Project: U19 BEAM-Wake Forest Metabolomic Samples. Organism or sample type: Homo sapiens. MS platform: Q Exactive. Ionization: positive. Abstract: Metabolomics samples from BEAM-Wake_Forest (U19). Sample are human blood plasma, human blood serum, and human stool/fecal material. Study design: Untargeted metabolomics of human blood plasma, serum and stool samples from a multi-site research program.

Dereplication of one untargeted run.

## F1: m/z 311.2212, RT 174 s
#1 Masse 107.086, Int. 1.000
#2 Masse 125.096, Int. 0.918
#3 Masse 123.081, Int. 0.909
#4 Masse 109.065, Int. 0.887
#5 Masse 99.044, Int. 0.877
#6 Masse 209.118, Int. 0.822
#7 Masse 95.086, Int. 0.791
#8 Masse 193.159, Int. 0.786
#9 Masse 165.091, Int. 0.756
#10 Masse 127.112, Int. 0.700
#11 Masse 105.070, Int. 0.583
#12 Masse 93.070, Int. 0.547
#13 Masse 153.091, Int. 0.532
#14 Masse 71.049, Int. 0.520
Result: Ion formula C18H31O4+; adduct and structure open.
Assigned peaks: 71.049 = C4H7O+ | 93.070 = C7H9+ | 95.086 = C7H11+ | 99.044 = C5H7O2+ | 105.070 = C8H9+ | 107.086 = C8H11+ | 109.065 = C7H9O+ | 123.081 = C8H11O+ | 125.096 = C8H13O+ | 127.112 = C8H15O+ | 153.091 = C9H13O2+ | 165.091 = C10H13O2+ | 193.159 = C13H21O+ | 209.118 = C12H17O3+

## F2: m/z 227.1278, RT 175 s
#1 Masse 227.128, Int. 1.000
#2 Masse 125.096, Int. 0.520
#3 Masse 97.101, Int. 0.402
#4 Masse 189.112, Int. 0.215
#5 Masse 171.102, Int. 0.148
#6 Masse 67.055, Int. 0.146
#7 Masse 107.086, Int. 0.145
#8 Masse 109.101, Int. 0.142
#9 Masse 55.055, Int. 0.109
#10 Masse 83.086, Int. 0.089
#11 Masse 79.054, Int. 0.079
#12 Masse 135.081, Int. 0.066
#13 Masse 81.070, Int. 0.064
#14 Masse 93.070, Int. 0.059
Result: Ion formula C12H19O4+; adduct and structure open. May be an in-source fragment.
Assigned peaks: 55.055 = C4H7+ | 67.055 = C5H7+ | 79.054 = C6H7+ | 81.070 = C6H9+ | 83.086 = C6H11+ | 93.070 = C7H9+ | 97.101 = C7H13+ | 107.086 = C8H11+ | 109.101 = C8H13+ | 125.096 = C8H13O+ | 135.081 = C9H11O+ (loss of C3H8O3) | 171.102 = C9H15O3+ (loss of C3H4O) | 189.112 = C9H17O4+ (loss of C3H2) | 227.128 = precursor

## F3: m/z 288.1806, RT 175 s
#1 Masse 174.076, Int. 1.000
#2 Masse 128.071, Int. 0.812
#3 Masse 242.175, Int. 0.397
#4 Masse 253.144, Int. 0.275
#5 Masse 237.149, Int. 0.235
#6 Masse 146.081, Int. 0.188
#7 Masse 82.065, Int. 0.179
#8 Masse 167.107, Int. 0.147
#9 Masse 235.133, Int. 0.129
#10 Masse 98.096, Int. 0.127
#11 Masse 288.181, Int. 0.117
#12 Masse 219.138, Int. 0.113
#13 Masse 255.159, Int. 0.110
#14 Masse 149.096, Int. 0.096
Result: C14H26NO5+; most likely C14H25NO5 as [M+H]+. No structure assigned. Likely class: Carboxylic acids and derivatives.
Assigned peaks: 82.065 = C5H8N+ | 98.096 = C6H12N+ | 128.071 = C6H10NO2+ | 146.081 = C6H12NO3+ | 149.096 = C10H13O+ | 167.107 = C10H15O2+ | 174.076 = C7H12NO4+ | 235.133 = C14H19O3+ (loss of 2 H2O + NH3) | 242.175 = C13H24NO3+ (loss of CH2O2) | 253.144 = C14H21O4+ (loss of H2O + NH3) | 288.181 = precursor
